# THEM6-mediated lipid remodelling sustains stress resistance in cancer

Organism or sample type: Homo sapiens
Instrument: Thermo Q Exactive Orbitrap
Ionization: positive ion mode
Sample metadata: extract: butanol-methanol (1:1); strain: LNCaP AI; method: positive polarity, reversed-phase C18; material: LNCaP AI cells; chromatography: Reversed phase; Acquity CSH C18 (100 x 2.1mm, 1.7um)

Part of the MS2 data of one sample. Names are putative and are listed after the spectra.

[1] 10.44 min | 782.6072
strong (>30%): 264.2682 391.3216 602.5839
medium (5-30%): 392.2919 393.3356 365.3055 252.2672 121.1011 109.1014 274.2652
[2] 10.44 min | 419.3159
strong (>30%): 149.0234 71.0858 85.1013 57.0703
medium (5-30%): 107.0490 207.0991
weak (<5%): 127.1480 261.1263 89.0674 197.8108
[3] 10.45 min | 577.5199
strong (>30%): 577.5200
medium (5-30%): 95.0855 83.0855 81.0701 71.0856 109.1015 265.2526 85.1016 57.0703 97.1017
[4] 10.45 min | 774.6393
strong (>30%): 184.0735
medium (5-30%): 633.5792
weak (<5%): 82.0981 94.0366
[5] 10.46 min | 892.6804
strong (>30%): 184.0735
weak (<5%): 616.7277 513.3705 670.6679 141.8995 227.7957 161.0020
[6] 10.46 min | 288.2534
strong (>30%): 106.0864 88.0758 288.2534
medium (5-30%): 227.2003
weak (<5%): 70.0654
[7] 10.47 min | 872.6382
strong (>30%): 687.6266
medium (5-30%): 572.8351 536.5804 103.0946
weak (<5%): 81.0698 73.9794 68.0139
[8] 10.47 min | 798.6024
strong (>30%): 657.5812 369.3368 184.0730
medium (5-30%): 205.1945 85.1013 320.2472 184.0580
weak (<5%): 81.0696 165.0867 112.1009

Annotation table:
1 (782.6072): Composition C45H85NO7P+; not identified further. Likely class: Glycerophospholipids.
Assigned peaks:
- 109.1014 = C8H13+
- 121.1011 = C9H13+
- 264.2682 = C18H34N+
- 365.3055 = C23H41O3+
- 391.3216 = C25H43O3+
- 392.2919 = C20H43NO4P+
- 393.3356 = C25H45O3+
2 (419.3159): C26H43O4+ fits the precursor and fragments; [M+H]+ of C26H42O4. Structure not assigned.
Assigned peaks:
- 57.0703 = C4H9+
- 71.0858 = C5H11+
- 85.1013 = C6H13+
- 107.0490 = C7H7O+
- 127.1480 = C9H19+
- 149.0234 = C8H5O3+
3 (577.5199): Composition C37H69O4+; not identified further.
Assigned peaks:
- 57.0703 = C4H9+
- 71.0856 = C5H11+
- 81.0701 = C6H9+
- 83.0855 = C6H11+
- 85.1016 = C6H13+
- 95.0855 = C7H11+
- 97.1017 = C7H13+
- 109.1015 = C8H13+
- 265.2526 = C18H33O+
- 577.5200 = C37H69O4+ precursor
4 (774.6393): Ion C44H89NO7P+, likely [M+H]+ of C44H88NO7P; structure open.
Assigned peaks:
- 184.0735 = C5H15NO4P+
- 633.5792 = C41H77O4+
5 (892.6804): Level 3: PC 44:5 | C52H94NO8P | [M+H]+.
Assigned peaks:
- 184.0735 = C5H15NO4P+
6 (288.2534): Lauryl diethanolamide, CCCCCCCCCCCC(=O)N(CCO)CCO or a close isomer (C16H33NO3, [M+H]+).
Assigned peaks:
- 88.0758 = C4H10NO+
- 106.0864 = C4H12NO2+
- 227.2003 = C14H27O2+
- 288.2534 = C16H34NO3+ precursor
Candidates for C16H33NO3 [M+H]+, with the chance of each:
- Lauryl diethanolamide, CCCCCCCCCCCC(=O)N(CCO)CCO (16%)
- not listed (84%)
7 (872.6382): Level 3: PS 42:2 | C48H90NO10P | [M+H]+.
Assigned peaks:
- 68.0139 = C3H2NO+
- 81.0698 = C6H9+
- 687.6266 = C45H83O4+
8 (798.6024): Composition C45H85NO8P+; not identified further. Likely class: Glycerophospholipids.
Assigned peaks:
- 81.0696 = C6H9+
- 85.1013 = C6H13+
- 184.0730 = C5H15NO4P+
- 205.1945 = C15H25+
- 369.3368 = C23H45O3+
- 657.5812 = C43H77O4+
